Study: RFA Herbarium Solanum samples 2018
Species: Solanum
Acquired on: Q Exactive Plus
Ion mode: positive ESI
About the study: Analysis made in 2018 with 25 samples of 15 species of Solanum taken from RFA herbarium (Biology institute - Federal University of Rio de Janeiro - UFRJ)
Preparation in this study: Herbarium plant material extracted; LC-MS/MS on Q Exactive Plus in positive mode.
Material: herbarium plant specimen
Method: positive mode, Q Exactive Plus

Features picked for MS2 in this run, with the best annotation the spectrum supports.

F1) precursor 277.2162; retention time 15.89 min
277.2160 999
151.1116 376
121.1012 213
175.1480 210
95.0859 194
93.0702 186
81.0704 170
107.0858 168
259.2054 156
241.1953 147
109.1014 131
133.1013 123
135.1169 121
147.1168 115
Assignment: Composition C18H29O2+; not identified further.
Peaks:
81.0704 C6H9+
93.0702 C7H9+
95.0859 C7H11+
107.0858 C8H11+
109.1014 C8H13+
121.1012 C9H13+
133.1013 C10H13+
135.1169 C10H15+
147.1168 C11H15+
151.1116 C10H15O+
175.1480 C13H19+
241.1953 C18H25+
259.2054 C18H27O+
277.2160 C18H29O2+ (precursor)

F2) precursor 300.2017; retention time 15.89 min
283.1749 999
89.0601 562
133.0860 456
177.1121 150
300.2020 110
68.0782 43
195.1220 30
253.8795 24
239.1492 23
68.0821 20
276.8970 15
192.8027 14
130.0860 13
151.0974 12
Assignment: C12H26O7, seen as [M+NH4]+; assigned to Hexaethylene glycol, OCCOCCOCCOCCOCCOCCO. Class: Organooxygen compounds.
Chance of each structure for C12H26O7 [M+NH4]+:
Hexaethylene glycol, OCCOCCOCCOCCOCCOCCO (93%)
other (7%)
Peaks:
89.0601 C4H9O2+
133.0860 C6H13O3+
283.1749 C12H27O7+
300.2020 C12H30NO7+ (precursor)

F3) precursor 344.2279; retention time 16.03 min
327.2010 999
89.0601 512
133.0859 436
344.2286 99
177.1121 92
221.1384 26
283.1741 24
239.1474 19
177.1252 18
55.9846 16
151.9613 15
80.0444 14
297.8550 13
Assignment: C14H30O8, seen as [M+NH4]+; assigned to heptaethylene glycol, OCCOCCOCCOCCOCCOCCOCCO. Class: Organooxygen compounds.
Chance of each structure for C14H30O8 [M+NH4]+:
heptaethylene glycol, OCCOCCOCCOCCOCCOCCOCCO (94%)
other (6%)
Peaks:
89.0601 C4H9O2+
133.0859 C6H13O3+
177.1121 C8H17O4+
327.2010 C14H31O8+
344.2286 C14H34NO8+ (precursor)

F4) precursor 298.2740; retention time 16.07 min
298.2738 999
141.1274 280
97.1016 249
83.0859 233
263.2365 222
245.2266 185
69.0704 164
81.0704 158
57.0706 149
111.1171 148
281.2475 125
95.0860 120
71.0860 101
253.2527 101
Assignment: Composition C18H36NO2+; not identified further.
Peaks:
57.0706 C4H9+
69.0704 C5H9+
71.0860 C5H11+
81.0704 C6H9+
83.0859 C6H11+
95.0860 C7H11+
97.1016 C7H13+
111.1171 C8H15+
141.1274 C9H17O+
245.2266 C18H29+
253.2527 C17H33O+
263.2365 C18H31O+
281.2475 C18H33O2+
298.2738 C18H36NO2+ (precursor)

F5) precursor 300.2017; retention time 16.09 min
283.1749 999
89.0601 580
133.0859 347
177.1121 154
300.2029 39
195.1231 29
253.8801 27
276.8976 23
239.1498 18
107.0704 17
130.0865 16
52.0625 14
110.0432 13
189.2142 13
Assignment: C12H26O7, seen as [M+NH4]+; assigned to Hexaethylene glycol, OCCOCCOCCOCCOCCOCCO. Class: Organooxygen compounds.
Chance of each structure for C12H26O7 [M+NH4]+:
Hexaethylene glycol, OCCOCCOCCOCCOCCOCCO (93%)
other (7%)
Peaks:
89.0601 C4H9O2+
133.0859 C6H13O3+
283.1749 C12H27O7+
300.2029 C12H30NO7+ (precursor)

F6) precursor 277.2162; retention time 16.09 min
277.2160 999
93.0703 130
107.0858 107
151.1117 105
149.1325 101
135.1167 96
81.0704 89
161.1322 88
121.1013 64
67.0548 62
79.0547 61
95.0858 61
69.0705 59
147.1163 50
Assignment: Composition C18H29O2+; not identified further.
Peaks:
67.0548 C5H7+
69.0705 C5H9+
79.0547 C6H7+
81.0704 C6H9+
93.0703 C7H9+
95.0858 C7H11+
107.0858 C8H11+
121.1013 C9H13+
135.1167 C10H15+
147.1163 C11H15+
149.1325 C11H17+
151.1117 C10H15O+
161.1322 C12H17+
277.2160 C18H29O2+ (precursor)

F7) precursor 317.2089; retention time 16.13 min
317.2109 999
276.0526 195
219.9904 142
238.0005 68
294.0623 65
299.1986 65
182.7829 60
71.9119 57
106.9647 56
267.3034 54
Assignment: Unassigned.

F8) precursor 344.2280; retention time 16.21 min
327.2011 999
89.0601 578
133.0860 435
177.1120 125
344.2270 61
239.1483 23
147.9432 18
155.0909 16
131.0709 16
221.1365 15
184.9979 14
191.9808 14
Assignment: C14H30O8, seen as [M+NH4]+; assigned to heptaethylene glycol, OCCOCCOCCOCCOCCOCCOCCO. Class: Organooxygen compounds.
Chance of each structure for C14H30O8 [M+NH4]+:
heptaethylene glycol, OCCOCCOCCOCCOCCOCCOCCO (94%)
other (6%)
Peaks:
89.0601 C4H9O2+
133.0860 C6H13O3+
177.1120 C8H17O4+
327.2011 C14H31O8+
344.2270 C14H34NO8+ (precursor)

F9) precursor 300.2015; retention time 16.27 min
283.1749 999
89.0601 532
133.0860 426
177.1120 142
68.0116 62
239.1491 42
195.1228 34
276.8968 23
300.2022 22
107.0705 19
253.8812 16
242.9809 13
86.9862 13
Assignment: C12H26O7, seen as [M+NH4]+; assigned to Hexaethylene glycol, OCCOCCOCCOCCOCCOCCO. Class: Organooxygen compounds.
Chance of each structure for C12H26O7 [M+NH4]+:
Hexaethylene glycol, OCCOCCOCCOCCOCCOCCO (93%)
other (7%)
Peaks:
89.0601 C4H9O2+
133.0860 C6H13O3+
239.1491 C10H23O6+
283.1749 C12H27O7+
300.2022 C12H30NO7+ (precursor)

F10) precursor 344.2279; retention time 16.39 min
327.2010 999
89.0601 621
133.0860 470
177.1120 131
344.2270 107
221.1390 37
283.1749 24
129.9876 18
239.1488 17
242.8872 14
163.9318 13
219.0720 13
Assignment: C14H30O8, seen as [M+NH4]+; assigned to heptaethylene glycol, OCCOCCOCCOCCOCCOCCOCCO.
Chance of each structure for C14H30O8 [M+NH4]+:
heptaethylene glycol, OCCOCCOCCOCCOCCOCCOCCO (94%)
other (6%)
Peaks:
89.0601 C4H9O2+
133.0860 C6H13O3+
177.1120 C8H17O4+
327.2010 C14H31O8+
344.2270 C14H34NO8+ (precursor)

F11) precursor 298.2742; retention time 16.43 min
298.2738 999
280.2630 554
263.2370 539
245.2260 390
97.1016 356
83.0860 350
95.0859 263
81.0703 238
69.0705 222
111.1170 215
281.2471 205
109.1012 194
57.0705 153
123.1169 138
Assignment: Composition C18H36NO2+; not identified further. Class: Fatty Acyls.
Chance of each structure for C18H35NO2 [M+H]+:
CCCCCCCCCC(=O)CCCCCCCC(N)=O (in silico) (13%)
10-oxooctadecanamide, CCCCCCCCC(=O)CCCCCCCCC(N)=O (3%)
other (84%)
Peaks:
57.0705 C4H9+
69.0705 C5H9+
81.0703 C6H9+
83.0860 C6H11+
95.0859 C7H11+
97.1016 C7H13+
109.1012 C8H13+
111.1170 C8H15+
123.1169 C9H15+
245.2260 C18H29+
263.2370 C18H31O+
280.2630 C18H34NO+
281.2471 C18H33O2+
298.2738 C18H36NO2+ (precursor)

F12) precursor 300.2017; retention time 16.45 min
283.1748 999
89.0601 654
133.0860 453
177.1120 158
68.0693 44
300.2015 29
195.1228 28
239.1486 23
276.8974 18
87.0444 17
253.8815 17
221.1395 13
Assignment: C12H26O7, seen as [M+NH4]+; assigned to Hexaethylene glycol, OCCOCCOCCOCCOCCOCCO. Class: Organooxygen compounds.
Chance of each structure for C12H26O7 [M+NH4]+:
Hexaethylene glycol, OCCOCCOCCOCCOCCOCCO (94%)
other (6%)
Peaks:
89.0601 C4H9O2+
133.0860 C6H13O3+
283.1748 C12H27O7+
300.2015 C12H30NO7+ (precursor)
